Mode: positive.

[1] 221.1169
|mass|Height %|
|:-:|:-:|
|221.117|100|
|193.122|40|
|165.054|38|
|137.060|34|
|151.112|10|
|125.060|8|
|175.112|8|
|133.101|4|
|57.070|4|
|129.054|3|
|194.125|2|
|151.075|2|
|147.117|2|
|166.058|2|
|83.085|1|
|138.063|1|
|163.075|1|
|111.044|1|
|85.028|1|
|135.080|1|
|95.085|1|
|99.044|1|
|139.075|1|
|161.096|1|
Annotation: Ion formula C13H17O3+; adduct and structure open. Eluted at 1148 s.
Peaks: 57.070 C4H9+; 125.060 C7H9O2+ loss of C6H8O; 129.054 C6H9O3+ loss of C7H8; 133.101 C10H13+ loss of C3H4O3; 137.060 C8H9O2+ loss of C5H8O; 147.117 C11H15+ loss of C2H2O3; 151.075 C9H11O2+ loss of C4H6O; 151.112 C10H15O+ loss of C3H2O2; 165.054 C9H9O3+ loss of C4H8; 175.112 C12H15O+ loss of CH2O2; 193.122 C12H17O2+ loss of CO; 221.117 C13H17O3+ (precursor)

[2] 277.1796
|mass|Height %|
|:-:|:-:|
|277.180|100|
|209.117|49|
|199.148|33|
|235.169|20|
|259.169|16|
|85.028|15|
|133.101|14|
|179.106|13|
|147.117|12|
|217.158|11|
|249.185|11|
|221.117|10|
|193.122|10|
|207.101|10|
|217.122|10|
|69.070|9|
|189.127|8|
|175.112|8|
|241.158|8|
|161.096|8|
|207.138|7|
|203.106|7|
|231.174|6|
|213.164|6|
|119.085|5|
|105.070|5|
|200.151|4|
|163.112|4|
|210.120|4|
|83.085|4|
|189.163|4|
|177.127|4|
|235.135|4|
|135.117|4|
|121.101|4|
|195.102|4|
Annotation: Ion formula C17H25O3+; adduct and structure open. Eluted at 1152 s.
Peaks: 69.070 C5H9+; 83.085 C6H11+; 85.028 C4H5O2+; 105.070 C8H9+; 119.085 C9H11+; 121.101 C9H13+; 133.101 C10H13+; 135.117 C10H15+; 147.117 C11H15+; 161.096 C11H13O+; 163.112 C11H15O+; 175.112 C12H15O+; 177.127 C12H17O+; 179.106 C11H15O2+ loss of C6H10O; 189.127 C13H17O+ loss of C4H8O2; 189.163 C14H21+ loss of C3H4O3; 193.122 C12H17O2+ loss of C5H8O; 195.102 C11H15O3+ loss of C6H10; 199.148 C15H19+ loss of C2H6O3; 203.106 C13H15O2+ loss of C4H10O; 207.101 C12H15O3+ loss of C5H10; 207.138 C13H19O2+ loss of C4H6O; 209.117 C12H17O3+ loss of C5H8; 213.164 C16H21+ loss of CH2O2 + H2O; 217.122 C14H17O2+ loss of C3H8O; 217.158 C15H21O+ loss of C2H4O2; 221.117 C13H17O3+ loss of C4H8; 231.174 C16H23O+ loss of CH2O2; 235.169 C15H23O2+ loss of C2H2O; 241.158 C17H21O+ loss of 2 H2O; 249.185 C16H25O2+ loss of CO; 259.169 C17H23O2+ loss of H2O; 277.180 C17H25O3+ (precursor)

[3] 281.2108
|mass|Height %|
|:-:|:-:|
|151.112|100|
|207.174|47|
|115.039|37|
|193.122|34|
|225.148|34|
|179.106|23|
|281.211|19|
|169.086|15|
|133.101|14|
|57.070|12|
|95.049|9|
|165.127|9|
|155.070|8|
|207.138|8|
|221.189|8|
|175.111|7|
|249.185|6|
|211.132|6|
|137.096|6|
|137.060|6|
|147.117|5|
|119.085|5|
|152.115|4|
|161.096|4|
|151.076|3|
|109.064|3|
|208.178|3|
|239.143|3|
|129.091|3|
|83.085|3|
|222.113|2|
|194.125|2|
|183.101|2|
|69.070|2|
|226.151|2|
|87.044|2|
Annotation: Ion formula C17H29O3+; adduct and structure open. Eluted at 1154 s.
Peaks: 57.070 C4H9+; 95.049 C6H7O+; 115.039 C5H7O3+; 119.085 C9H11+; 133.101 C10H13+; 137.060 C8H9O2+; 137.096 C9H13O+; 147.117 C11H15+; 151.112 C10H15O+; 155.070 C8H11O3+; 165.127 C11H17O+; 169.086 C9H13O3+; 179.106 C11H15O2+; 193.122 C12H17O2+ loss of C5H12O; 207.138 C13H19O2+ loss of C4H10O; 207.174 C14H23O+ loss of C3H6O2; 211.132 C12H19O3+ loss of C5H10; 221.189 C15H25O+ loss of C2H4O2; 225.148 C13H21O3+ loss of C4H8; 249.185 C16H25O2+ loss of CH4O; 281.211 C17H29O3+ (precursor)

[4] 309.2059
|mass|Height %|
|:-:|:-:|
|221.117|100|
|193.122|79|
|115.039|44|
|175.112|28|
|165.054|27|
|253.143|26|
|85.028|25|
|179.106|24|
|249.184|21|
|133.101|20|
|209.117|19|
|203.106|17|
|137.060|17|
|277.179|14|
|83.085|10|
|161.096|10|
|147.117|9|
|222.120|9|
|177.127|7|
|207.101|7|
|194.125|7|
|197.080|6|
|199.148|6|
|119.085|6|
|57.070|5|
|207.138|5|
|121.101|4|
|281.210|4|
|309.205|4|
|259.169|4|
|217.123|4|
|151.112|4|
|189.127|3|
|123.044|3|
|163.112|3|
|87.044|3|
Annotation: Ion formula C18H29O4+; adduct and structure open. Eluted at 1155 s.
Peaks: 57.070 C4H9+; 83.085 C6H11+; 85.028 C4H5O2+; 115.039 C5H7O3+; 119.085 C9H11+; 121.101 C9H13+; 133.101 C10H13+; 137.060 C8H9O2+; 147.117 C11H15+; 161.096 C11H13O+; 165.054 C9H9O3+; 175.112 C12H15O+; 177.127 C12H17O+; 179.106 C11H15O2+; 193.122 C12H17O2+; 197.080 C10H13O4+; 199.148 C15H19+; 207.101 C12H15O3+; 207.138 C13H19O2+; 209.117 C12H17O3+; 221.117 C13H17O3+ loss of C5H12O; 249.184 C16H25O2+ loss of C2H4O2; 253.143 C14H21O4+ loss of C4H8; 277.179 C17H25O3+ loss of CH4O; 309.205 C18H29O4+ (precursor)

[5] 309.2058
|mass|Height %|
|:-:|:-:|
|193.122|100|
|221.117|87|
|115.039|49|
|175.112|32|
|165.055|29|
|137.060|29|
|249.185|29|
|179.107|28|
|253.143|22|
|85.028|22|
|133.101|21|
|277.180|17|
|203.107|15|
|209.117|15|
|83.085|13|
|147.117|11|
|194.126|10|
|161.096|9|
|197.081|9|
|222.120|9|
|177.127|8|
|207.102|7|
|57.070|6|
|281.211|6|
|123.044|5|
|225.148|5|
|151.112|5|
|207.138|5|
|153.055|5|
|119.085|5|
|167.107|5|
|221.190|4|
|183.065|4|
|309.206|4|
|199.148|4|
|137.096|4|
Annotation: Ion formula C18H29O4+; adduct and structure open. Eluted at 1156 s.
Peaks: 57.070 C4H9+; 83.085 C6H11+; 85.028 C4H5O2+; 115.039 C5H7O3+; 119.085 C9H11+; 123.044 C7H7O2+; 133.101 C10H13+; 137.060 C8H9O2+; 147.117 C11H15+; 151.112 C10H15O+; 153.055 C8H9O3+; 161.096 C11H13O+; 165.055 C9H9O3+; 167.107 C10H15O2+; 175.112 C12H15O+; 177.127 C12H17O+; 179.107 C11H15O2+; 183.065 C9H11O4+; 193.122 C12H17O2+; 197.081 C10H13O4+; 207.102 C12H15O3+; 207.138 C13H19O2+; 209.117 C12H17O3+; 221.117 C13H17O3+ loss of C5H12O; 221.190 C15H25O+ loss of C3H4O3; 225.148 C13H21O3+ loss of C5H8O; 249.185 C16H25O2+ loss of C2H4O2; 253.143 C14H21O4+ loss of C4H8; 277.180 C17H25O3+ loss of CH4O; 281.211 C17H29O3+ loss of CO; 309.206 C18H29O4+ (precursor)

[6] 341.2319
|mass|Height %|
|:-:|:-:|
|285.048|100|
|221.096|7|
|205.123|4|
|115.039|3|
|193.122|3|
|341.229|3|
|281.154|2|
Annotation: No annotation. Eluted at 1156 s.

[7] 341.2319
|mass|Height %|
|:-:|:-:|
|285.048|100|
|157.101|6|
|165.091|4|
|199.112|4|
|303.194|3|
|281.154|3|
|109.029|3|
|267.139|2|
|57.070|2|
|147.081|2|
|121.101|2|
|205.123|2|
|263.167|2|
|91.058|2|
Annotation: Not annotated. Eluted at 1158 s.

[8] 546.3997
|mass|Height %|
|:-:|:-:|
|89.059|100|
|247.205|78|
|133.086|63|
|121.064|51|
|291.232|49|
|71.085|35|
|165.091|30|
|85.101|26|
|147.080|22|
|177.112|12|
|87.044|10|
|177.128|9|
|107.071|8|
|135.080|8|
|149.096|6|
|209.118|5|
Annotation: Likely formula C29H52O8 ([M+NH4]+, ion C29H56NO8+). Likely class: Phenol ethers. Eluted at 1162 s.
Peaks: 71.085 C5H11+; 85.101 C6H13+; 87.044 C4H7O2+; 107.071 C4H11O3+; 121.064 C8H9O+; 135.080 C9H11O+; 147.080 C10H11O+; 149.096 C10H13O+; 165.091 C10H13O2+; 177.128 C12H17O+; 247.205 C17H27O+; 291.232 C19H31O2+
Candidates for C29H52O8 [M+NH4]+, with the chance of each: CCCCCCCCCc1ccc(OCCOCCOCCOCCOCCOCCOCCO)cc1 49%; CCCCCCC(C)(C)c1ccc(OCCOCCOCCOCCOCCOCCOCCO)cc1 6%; CCC(C)CCC(CC)c1ccc(OCCOCCOCCOCCOCCOCCOCCO)cc1 5%; CC(C)CCCCCCc1ccc(OCCOCCOCCOCCOCCOCCOCCO)cc1 3%; not listed 37%

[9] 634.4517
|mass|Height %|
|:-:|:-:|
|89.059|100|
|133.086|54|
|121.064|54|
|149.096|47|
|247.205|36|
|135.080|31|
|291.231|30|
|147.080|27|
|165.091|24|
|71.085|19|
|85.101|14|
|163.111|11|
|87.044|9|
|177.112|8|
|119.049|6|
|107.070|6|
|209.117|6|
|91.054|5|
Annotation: Level 3: C33H60O10 | [M+NH4]+ | Nonoxynol-9 or isomer | C(COc1ccc(CCCCCCCCC)cc1)OCCOCCOCCOCCOCCOCCOCCOCCO. (Benzenoids / Phenol ethers). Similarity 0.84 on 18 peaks. Eluted at 1170 s.
Peaks: 71.085 C5H11+; 85.101 C6H13+; 87.044 C4H7O2+; 89.059 C4H9O2+; 91.054 C7H7+; 107.070 C4H11O3+; 119.049 C8H7O+; 121.064 C8H9O+; 133.086 C6H13O3+; 135.080 C9H11O+; 147.080 C10H11O+; 149.096 C10H13O+; 163.111 C11H15O+; 165.091 C10H13O2+; 177.112 C8H17O4+; 209.117 C12H17O3+; 247.205 C17H27O+; 291.231 C19H31O2+

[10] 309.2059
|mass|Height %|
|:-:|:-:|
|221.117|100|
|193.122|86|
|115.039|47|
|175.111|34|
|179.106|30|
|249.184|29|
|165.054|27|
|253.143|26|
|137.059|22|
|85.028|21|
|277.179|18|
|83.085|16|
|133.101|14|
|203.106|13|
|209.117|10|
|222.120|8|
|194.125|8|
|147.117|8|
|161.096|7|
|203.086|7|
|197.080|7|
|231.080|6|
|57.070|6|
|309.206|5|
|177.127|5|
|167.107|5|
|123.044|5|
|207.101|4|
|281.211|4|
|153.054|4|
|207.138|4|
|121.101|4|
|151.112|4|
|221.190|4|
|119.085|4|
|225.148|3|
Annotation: Ion formula C18H29O4+; adduct and structure open. Eluted at 1171 s.
Peaks: 57.070 C4H9+; 83.085 C6H11+; 85.028 C4H5O2+; 115.039 C5H7O3+; 123.044 C7H7O2+; 133.101 C10H13+; 137.059 C8H9O2+; 147.117 C11H15+; 161.096 C11H13O+; 165.054 C9H9O3+; 167.107 C10H15O2+; 175.111 C12H15O+; 177.127 C12H17O+; 179.106 C11H15O2+; 193.122 C12H17O2+; 197.080 C10H13O4+; 207.101 C12H15O3+; 209.117 C12H17O3+; 221.117 C13H17O3+ loss of C5H12O; 249.184 C16H25O2+ loss of C2H4O2; 253.143 C14H21O4+ loss of C4H8; 277.179 C17H25O3+ loss of CH4O; 281.211 C17H29O3+ loss of CO; 309.206 C18H29O4+ (precursor)

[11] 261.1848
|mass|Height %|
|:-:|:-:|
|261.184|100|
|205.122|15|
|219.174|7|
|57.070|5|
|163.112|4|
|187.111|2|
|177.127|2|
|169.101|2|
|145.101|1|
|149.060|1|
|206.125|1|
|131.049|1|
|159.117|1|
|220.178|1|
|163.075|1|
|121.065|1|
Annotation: Ion formula C17H25O2+; adduct and structure open. Eluted at 1179 s.
Peaks: 57.070 C4H9+; 121.065 C8H9O+; 131.049 C9H7O+; 145.101 C11H13+; 149.060 C9H9O2+; 159.117 C12H15+; 163.075 C10H11O2+ loss of C7H14; 163.112 C11H15O+ loss of C6H10O; 177.127 C12H17O+ loss of C5H8O; 187.111 C13H15O+ loss of C4H10O; 205.122 C13H17O2+ loss of C4H8; 219.174 C15H23O+ loss of C2H2O; 261.184 C17H25O2+ (precursor)

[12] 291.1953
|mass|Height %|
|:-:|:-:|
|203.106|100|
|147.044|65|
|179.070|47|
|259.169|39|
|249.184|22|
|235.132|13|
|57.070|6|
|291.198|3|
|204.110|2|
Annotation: Ion formula C18H27O3+; adduct and structure open. Likely class: Cinnamic acids and derivatives. Eluted at 1181 s.
Peaks: 57.070 C4H9+; 147.044 C9H7O2+; 179.070 C10H11O3+; 203.106 C13H15O2+ loss of C5H12O; 235.132 C14H19O3+ loss of C4H8; 249.184 C16H25O2+ loss of C2H2O; 259.169 C17H23O2+ loss of CH4O

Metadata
Organism: Ostreopsis
MS platform: LTQ Orbitrap Elite
Material: culture supernatant
Extract: PPL solid phase extraction at pH 2
Data set: Non-targted LC-MS/MS of Ostreopsis exometabolome from culture PPL extracts and PLTX standard
MassIVE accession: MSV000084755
